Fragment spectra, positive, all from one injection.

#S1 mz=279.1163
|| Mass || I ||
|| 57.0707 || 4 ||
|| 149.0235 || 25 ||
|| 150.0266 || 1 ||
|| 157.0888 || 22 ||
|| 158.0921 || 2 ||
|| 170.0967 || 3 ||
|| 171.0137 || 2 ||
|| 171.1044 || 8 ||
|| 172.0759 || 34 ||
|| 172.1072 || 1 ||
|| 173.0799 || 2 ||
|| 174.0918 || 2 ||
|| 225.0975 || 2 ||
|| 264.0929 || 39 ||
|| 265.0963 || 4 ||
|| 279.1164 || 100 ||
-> Ion C14H19N2O2S+, likely [M+H]+ of C14H18N2O2S; structure open. Observed at 2216 s.
Possible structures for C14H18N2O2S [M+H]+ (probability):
- 5-(dimethylamino)-N,N-dimethylnaphthalene-1-sulfonamide, CN(C)c1cccc2c(S(=O)(=O)N(C)C)cccc12 (0.21)
- 5-(dimethylamino)-N-ethylnaphthalene-1-sulfonamide, CCNS(=O)(=O)c1cccc2c(N(C)C)cccc12 (0.17)
- not listed (0.62)
Assigned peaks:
- 279.1164 C14H19N2O2S+ precursor
- 264.0929 C13H16N2O2S+•
- 174.0918 C11H12NO+
- 172.0759 C11H10NO+
- 157.0888 C11H11N+•
- 57.0707 C4H9+

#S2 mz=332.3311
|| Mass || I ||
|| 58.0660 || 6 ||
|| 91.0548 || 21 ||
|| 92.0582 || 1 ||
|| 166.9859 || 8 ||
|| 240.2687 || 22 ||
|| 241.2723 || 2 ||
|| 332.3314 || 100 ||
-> Benzyl-dimethyl-tetradecylammonium, CCCCCCCCCCCCCC[N+](C)(C)Cc1ccccc1 or a close isomer (C23H42N, [M]+). Observed at 2217 s.
Possible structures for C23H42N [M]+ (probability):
- Benzyl-dimethyl-tetradecylammonium, CCCCCCCCCCCCCC[N+](C)(C)Cc1ccccc1 (0.96)
- not listed (0.04)
Assigned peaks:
- 332.3314 C23H42N+ precursor
- 240.2687 C16H34N+ (loss of C7H8)
- 91.0548 C7H7+
- 58.0660 C3H8N+

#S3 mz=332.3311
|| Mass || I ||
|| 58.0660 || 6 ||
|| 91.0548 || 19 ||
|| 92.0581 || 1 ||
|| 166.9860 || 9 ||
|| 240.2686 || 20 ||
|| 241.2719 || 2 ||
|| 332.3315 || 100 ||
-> Benzyl-dimethyl-tetradecylammonium, CCCCCCCCCCCCCC[N+](C)(C)Cc1ccccc1 or a close isomer (C23H42N, [M]+). Observed at 2217 s.
Possible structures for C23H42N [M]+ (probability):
- Benzyl-dimethyl-tetradecylammonium, CCCCCCCCCCCCCC[N+](C)(C)Cc1ccccc1 (0.95)
- not listed (0.05)
Assigned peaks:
- 332.3315 C23H42N+ precursor
- 240.2686 C16H34N+ (loss of C7H8)
- 91.0548 C7H7+
- 58.0660 C3H8N+

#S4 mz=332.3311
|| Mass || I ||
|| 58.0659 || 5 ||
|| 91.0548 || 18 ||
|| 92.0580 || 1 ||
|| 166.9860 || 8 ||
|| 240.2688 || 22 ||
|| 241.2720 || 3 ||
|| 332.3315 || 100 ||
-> Benzyl-dimethyl-tetradecylammonium, CCCCCCCCCCCCCC[N+](C)(C)Cc1ccccc1 or a close isomer (C23H42N, [M]+). Class: Benzene and substituted derivatives. Observed at 2218 s.
Possible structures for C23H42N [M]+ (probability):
- Benzyl-dimethyl-tetradecylammonium, CCCCCCCCCCCCCC[N+](C)(C)Cc1ccccc1 (0.95)
- not listed (0.05)
Assigned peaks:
- 332.3315 C23H42N+ precursor
- 240.2688 C16H34N+ (loss of C7H8)
- 91.0548 C7H7+
- 58.0659 C3H8N+

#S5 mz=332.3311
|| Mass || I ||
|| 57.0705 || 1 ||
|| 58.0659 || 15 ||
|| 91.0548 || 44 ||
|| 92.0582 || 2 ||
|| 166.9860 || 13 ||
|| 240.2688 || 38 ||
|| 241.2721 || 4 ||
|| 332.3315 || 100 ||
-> Benzyl-dimethyl-tetradecylammonium, CCCCCCCCCCCCCC[N+](C)(C)Cc1ccccc1 or a close isomer (C23H42N, [M]+). Observed at 2219 s.
Possible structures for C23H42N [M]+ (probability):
- Benzyl-dimethyl-tetradecylammonium, CCCCCCCCCCCCCC[N+](C)(C)Cc1ccccc1 (0.96)
- not listed (0.04)
Assigned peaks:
- 332.3315 C23H42N+ precursor
- 240.2688 C16H34N+ (loss of C7H8)
- 91.0548 C7H7+
- 58.0659 C3H8N+

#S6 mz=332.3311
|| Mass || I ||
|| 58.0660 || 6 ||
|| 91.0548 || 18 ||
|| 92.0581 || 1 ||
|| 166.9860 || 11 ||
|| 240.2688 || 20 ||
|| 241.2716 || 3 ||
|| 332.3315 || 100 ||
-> Benzyl-dimethyl-tetradecylammonium, CCCCCCCCCCCCCC[N+](C)(C)Cc1ccccc1 or a close isomer (C23H42N, [M]+). Observed at 2220 s.
Possible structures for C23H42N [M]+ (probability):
- Benzyl-dimethyl-tetradecylammonium, CCCCCCCCCCCCCC[N+](C)(C)Cc1ccccc1 (0.95)
- not listed (0.05)
Assigned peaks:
- 332.3315 C23H42N+ precursor
- 240.2688 C16H34N+ (loss of C7H8)
- 91.0548 C7H7+
- 58.0660 C3H8N+

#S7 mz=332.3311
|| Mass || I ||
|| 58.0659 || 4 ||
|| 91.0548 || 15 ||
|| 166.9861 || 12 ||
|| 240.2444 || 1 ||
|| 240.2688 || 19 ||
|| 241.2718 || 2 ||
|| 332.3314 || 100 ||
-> Benzyl-dimethyl-tetradecylammonium, CCCCCCCCCCCCCC[N+](C)(C)Cc1ccccc1 or a close isomer (C23H42N, [M]+). Observed at 2221 s.
Possible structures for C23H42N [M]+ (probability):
- Benzyl-dimethyl-tetradecylammonium, CCCCCCCCCCCCCC[N+](C)(C)Cc1ccccc1 (0.93)
- not listed (0.07)
Assigned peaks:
- 332.3314 C23H42N+ precursor
- 240.2688 C16H34N+ (loss of C7H8)
- 91.0548 C7H7+
- 58.0659 C3H8N+

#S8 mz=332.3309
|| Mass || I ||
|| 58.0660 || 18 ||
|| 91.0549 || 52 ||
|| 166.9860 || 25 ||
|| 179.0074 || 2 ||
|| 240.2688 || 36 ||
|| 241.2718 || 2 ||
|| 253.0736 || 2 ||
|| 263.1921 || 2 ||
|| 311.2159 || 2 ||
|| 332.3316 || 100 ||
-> Benzyl-dimethyl-tetradecylammonium, CCCCCCCCCCCCCC[N+](C)(C)Cc1ccccc1 or a close isomer (C23H42N, [M]+). Observed at 2222 s.
Possible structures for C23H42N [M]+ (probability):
- Benzyl-dimethyl-tetradecylammonium, CCCCCCCCCCCCCC[N+](C)(C)Cc1ccccc1 (0.94)
- not listed (0.06)
Assigned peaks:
- 332.3316 C23H42N+ precursor
- 240.2688 C16H34N+ (loss of C7H8)
- 91.0549 C7H7+
- 58.0660 C3H8N+

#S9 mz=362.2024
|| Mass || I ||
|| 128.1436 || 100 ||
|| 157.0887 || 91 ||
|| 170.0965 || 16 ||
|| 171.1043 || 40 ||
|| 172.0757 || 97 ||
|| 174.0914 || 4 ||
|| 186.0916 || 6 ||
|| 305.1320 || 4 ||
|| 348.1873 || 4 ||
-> No confident match or formula. Observed at 2225 s.

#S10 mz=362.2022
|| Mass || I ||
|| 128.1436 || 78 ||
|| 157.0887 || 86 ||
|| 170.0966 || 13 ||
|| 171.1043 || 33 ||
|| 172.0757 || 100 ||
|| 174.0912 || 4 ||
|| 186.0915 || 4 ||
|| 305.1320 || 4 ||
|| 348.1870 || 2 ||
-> Not annotated. Observed at 2226 s.

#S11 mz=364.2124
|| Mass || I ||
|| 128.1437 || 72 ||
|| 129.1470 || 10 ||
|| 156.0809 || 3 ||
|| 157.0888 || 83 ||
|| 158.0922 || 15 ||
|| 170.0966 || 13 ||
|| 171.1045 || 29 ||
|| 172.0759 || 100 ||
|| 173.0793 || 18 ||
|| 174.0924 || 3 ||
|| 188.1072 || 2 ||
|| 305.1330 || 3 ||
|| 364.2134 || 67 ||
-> Formula only (level 4): ion C20H30NO5+; adduct uncertain. Observed at 2227 s.
Assigned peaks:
- 364.2134 C20H30NO5+ precursor
- 172.0759 C11H10NO+
- 157.0888 C11H11N+•
- 128.1437 C8H18N+

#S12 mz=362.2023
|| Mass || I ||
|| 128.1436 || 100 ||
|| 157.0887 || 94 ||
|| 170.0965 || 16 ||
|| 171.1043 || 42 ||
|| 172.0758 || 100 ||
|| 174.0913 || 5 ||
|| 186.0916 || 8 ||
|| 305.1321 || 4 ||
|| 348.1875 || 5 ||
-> Unknown. Observed at 2229 s.

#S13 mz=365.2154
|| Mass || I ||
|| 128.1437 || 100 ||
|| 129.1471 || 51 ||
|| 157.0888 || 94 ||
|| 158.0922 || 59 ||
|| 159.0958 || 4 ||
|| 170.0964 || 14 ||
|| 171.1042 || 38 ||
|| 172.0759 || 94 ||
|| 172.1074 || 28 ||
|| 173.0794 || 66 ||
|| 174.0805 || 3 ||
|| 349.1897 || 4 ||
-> Not annotated. Observed at 2230 s.

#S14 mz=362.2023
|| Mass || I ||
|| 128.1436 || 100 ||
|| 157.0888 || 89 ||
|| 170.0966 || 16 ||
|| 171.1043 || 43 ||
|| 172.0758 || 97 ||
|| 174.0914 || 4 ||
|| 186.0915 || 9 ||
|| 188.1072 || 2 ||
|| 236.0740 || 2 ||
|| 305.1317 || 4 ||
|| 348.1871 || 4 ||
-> No annotation. Observed at 2231 s.

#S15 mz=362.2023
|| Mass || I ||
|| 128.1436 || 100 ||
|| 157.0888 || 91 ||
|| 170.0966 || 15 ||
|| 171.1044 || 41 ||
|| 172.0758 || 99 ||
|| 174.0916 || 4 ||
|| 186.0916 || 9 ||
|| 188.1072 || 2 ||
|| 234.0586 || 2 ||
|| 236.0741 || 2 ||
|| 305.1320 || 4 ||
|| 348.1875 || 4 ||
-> No annotation. Observed at 2231 s.

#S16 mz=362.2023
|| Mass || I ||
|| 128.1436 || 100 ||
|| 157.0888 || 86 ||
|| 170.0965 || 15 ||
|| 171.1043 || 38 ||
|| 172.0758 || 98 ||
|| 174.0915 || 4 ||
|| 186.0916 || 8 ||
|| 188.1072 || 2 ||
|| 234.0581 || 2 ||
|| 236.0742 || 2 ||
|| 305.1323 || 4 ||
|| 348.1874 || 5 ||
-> Not annotated. Observed at 2232 s.

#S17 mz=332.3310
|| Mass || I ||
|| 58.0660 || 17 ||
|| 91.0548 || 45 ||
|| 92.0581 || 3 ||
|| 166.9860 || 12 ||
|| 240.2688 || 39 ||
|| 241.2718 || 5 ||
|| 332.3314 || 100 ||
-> Benzyl-dimethyl-tetradecylammonium, CCCCCCCCCCCCCC[N+](C)(C)Cc1ccccc1 or a close isomer (C23H42N, [M]+). Class: Benzene and substituted derivatives. Observed at 2233 s.
Possible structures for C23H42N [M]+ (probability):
- Benzyl-dimethyl-tetradecylammonium, CCCCCCCCCCCCCC[N+](C)(C)Cc1ccccc1 (0.96)
- not listed (0.04)
Assigned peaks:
- 332.3314 C23H42N+ precursor
- 240.2688 C16H34N+ (loss of C7H8)
- 91.0548 C7H7+
- 58.0660 C3H8N+

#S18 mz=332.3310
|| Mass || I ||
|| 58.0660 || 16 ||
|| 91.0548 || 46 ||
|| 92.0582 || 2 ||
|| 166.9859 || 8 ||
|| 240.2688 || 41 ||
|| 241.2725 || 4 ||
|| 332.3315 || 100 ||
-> Benzyl-dimethyl-tetradecylammonium, CCCCCCCCCCCCCC[N+](C)(C)Cc1ccccc1 or a close isomer (C23H42N, [M]+). Observed at 2234 s.
Possible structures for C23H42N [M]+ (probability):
- Benzyl-dimethyl-tetradecylammonium, CCCCCCCCCCCCCC[N+](C)(C)Cc1ccccc1 (0.97)
- not listed (0.03)
Assigned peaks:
- 332.3315 C23H42N+ precursor
- 240.2688 C16H34N+ (loss of C7H8)
- 91.0548 C7H7+
- 58.0660 C3H8N+

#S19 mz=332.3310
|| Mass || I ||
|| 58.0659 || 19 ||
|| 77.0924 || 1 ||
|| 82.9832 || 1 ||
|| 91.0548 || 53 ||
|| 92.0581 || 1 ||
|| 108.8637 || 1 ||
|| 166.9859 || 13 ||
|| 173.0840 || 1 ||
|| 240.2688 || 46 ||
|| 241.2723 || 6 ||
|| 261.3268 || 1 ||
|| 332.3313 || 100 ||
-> Benzyl-dimethyl-tetradecylammonium, CCCCCCCCCCCCCC[N+](C)(C)Cc1ccccc1 or a close isomer (C23H42N, [M]+). Observed at 2235 s.
Possible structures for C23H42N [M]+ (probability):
- Benzyl-dimethyl-tetradecylammonium, CCCCCCCCCCCCCC[N+](C)(C)Cc1ccccc1 (0.96)
- not listed (0.04)
Assigned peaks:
- 332.3313 C23H42N+ precursor
- 240.2688 C16H34N+ (loss of C7H8)
- 91.0548 C7H7+
- 58.0659 C3H8N+

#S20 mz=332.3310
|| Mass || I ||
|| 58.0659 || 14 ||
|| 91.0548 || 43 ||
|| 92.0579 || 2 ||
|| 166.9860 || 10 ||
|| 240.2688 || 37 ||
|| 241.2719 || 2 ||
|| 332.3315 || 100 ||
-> Benzyl-dimethyl-tetradecylammonium, CCCCCCCCCCCCCC[N+](C)(C)Cc1ccccc1 or a close isomer (C23H42N, [M]+). Class: Benzene and substituted derivatives. Observed at 2236 s.
Possible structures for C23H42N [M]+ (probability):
- Benzyl-dimethyl-tetradecylammonium, CCCCCCCCCCCCCC[N+](C)(C)Cc1ccccc1 (0.96)
- not listed (0.04)
Assigned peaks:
- 332.3315 C23H42N+ precursor
- 240.2688 C16H34N+ (loss of C7H8)
- 91.0548 C7H7+
- 58.0659 C3H8N+

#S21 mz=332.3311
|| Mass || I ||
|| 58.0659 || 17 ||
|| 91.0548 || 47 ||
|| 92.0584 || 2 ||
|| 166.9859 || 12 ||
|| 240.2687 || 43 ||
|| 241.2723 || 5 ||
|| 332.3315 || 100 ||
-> Benzyl-dimethyl-tetradecylammonium, CCCCCCCCCCCCCC[N+](C)(C)Cc1ccccc1 or a close isomer (C23H42N, [M]+). Class: Benzene and substituted derivatives. Observed at 2236 s.
Possible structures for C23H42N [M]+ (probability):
- Benzyl-dimethyl-tetradecylammonium, CCCCCCCCCCCCCC[N+](C)(C)Cc1ccccc1 (0.96)
- not listed (0.04)
Assigned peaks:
- 332.3315 C23H42N+ precursor
- 240.2687 C16H34N+ (loss of C7H8)
- 91.0548 C7H7+
- 58.0659 C3H8N+

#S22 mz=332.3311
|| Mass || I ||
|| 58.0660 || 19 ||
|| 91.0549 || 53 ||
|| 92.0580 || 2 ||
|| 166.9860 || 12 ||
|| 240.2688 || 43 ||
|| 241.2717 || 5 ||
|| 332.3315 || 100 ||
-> Benzyl-dimethyl-tetradecylammonium, CCCCCCCCCCCCCC[N+](C)(C)Cc1ccccc1 or a close isomer (C23H42N, [M]+). Observed at 2237 s.
Possible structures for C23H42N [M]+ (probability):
- Benzyl-dimethyl-tetradecylammonium, CCCCCCCCCCCCCC[N+](C)(C)Cc1ccccc1 (0.96)
- not listed (0.04)
Assigned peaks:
- 332.3315 C23H42N+ precursor
- 240.2688 C16H34N+ (loss of C7H8)
- 91.0549 C7H7+
- 58.0660 C3H8N+

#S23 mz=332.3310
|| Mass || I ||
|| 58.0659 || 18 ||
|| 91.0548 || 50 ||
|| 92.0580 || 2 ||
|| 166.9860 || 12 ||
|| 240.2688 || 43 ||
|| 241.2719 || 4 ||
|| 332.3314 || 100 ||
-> Benzyl-dimethyl-tetradecylammonium, CCCCCCCCCCCCCC[N+](C)(C)Cc1ccccc1 or a close isomer (C23H42N, [M]+). Observed at 2238 s.
Possible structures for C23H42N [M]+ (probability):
- Benzyl-dimethyl-tetradecylammonium, CCCCCCCCCCCCCC[N+](C)(C)Cc1ccccc1 (0.96)
- not listed (0.04)
Assigned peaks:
- 332.3314 C23H42N+ precursor
- 240.2688 C16H34N+ (loss of C7H8)
- 91.0548 C7H7+
- 58.0659 C3H8N+

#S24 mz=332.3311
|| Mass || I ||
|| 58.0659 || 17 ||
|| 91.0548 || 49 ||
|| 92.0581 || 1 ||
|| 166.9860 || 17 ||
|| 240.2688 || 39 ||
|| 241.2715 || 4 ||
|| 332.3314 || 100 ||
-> Benzyl-dimethyl-tetradecylammonium, CCCCCCCCCCCCCC[N+](C)(C)Cc1ccccc1 or a close isomer (C23H42N, [M]+). Class: Benzene and substituted derivatives. Observed at 2238 s.
Possible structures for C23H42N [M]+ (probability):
- Benzyl-dimethyl-tetradecylammonium, CCCCCCCCCCCCCC[N+](C)(C)Cc1ccccc1 (0.96)
- not listed (0.04)
Assigned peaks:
- 332.3314 C23H42N+ precursor
- 240.2688 C16H34N+ (loss of C7H8)
- 91.0548 C7H7+
- 58.0659 C3H8N+

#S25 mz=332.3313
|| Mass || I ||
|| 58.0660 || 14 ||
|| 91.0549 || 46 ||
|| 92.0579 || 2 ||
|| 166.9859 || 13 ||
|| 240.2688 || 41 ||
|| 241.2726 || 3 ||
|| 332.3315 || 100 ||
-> Benzyl-dimethyl-tetradecylammonium, CCCCCCCCCCCCCC[N+](C)(C)Cc1ccccc1 or a close isomer (C23H42N, [M]+). Observed at 2240 s.
Possible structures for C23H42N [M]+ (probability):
- Benzyl-dimethyl-tetradecylammonium, CCCCCCCCCCCCCC[N+](C)(C)Cc1ccccc1 (0.96)
- not listed (0.04)
Assigned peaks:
- 332.3315 C23H42N+ precursor
- 240.2688 C16H34N+ (loss of C7H8)
- 91.0549 C7H7+
- 58.0660 C3H8N+

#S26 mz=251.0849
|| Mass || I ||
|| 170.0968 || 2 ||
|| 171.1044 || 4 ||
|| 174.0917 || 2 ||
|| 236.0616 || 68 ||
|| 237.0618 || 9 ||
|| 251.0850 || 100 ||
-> Dansylamide, CN(C)c1cccc2c(S(N)(=O)=O)cccc12 or a close isomer (C12H14N2O2S, [M+H]+). Observed at 2240 s.
Possible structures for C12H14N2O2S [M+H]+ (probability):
- Dansylamide, CN(C)c1cccc2c(S(N)(=O)=O)cccc12 (0.48)
- not listed (0.52)
Assigned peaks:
- 251.0850 C12H15N2O2S+ precursor
- 236.0616 C11H12N2O2S+•

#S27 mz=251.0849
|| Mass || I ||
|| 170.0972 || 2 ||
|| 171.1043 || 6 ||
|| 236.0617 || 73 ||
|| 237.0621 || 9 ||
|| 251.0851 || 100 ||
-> Dansylamide, CN(C)c1cccc2c(S(N)(=O)=O)cccc12 or a close isomer (C12H14N2O2S, [M+H]+). Observed at 2241 s.
Possible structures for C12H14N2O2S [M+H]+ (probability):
- Dansylamide, CN(C)c1cccc2c(S(N)(=O)=O)cccc12 (0.48)
- not listed (0.52)
Assigned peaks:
- 251.0851 C12H15N2O2S+ precursor
- 236.0617 C11H12N2O2S+•

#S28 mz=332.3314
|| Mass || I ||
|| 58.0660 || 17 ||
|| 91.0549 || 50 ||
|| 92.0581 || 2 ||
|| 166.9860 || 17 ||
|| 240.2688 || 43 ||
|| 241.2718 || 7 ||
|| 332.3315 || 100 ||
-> Benzyl-dimethyl-tetradecylammonium, CCCCCCCCCCCCCC[N+](C)(C)Cc1ccccc1 or a close isomer (C23H42N, [M]+). Observed at 2241 s.
Possible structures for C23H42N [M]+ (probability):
- Benzyl-dimethyl-tetradecylammonium, CCCCCCCCCCCCCC[N+](C)(C)Cc1ccccc1 (0.96)
- not listed (0.04)
Assigned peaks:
- 332.3315 C23H42N+ precursor
- 240.2688 C16H34N+ (loss of C7H8)
- 91.0549 C7H7+
- 58.0660 C3H8N+

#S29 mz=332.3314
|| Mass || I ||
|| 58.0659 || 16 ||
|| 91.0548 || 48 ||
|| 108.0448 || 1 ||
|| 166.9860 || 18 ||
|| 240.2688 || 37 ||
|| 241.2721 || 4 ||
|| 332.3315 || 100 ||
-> Benzyl-dimethyl-tetradecylammonium, CCCCCCCCCCCCCC[N+](C)(C)Cc1ccccc1 or a close isomer (C23H42N, [M]+). Class: Benzene and substituted derivatives. Observed at 2242 s.
Possible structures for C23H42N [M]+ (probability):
- Benzyl-dimethyl-tetradecylammonium, CCCCCCCCCCCCCC[N+](C)(C)Cc1ccccc1 (0.95)
- not listed (0.05)
Assigned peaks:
- 332.3315 C23H42N+ precursor
- 240.2688 C16H34N+ (loss of C7H8)
- 91.0548 C7H7+
- 58.0659 C3H8N+

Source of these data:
Source given for the study: environmental samples
Material: fracking fluid
Method: amino acid targeted analysis
Project: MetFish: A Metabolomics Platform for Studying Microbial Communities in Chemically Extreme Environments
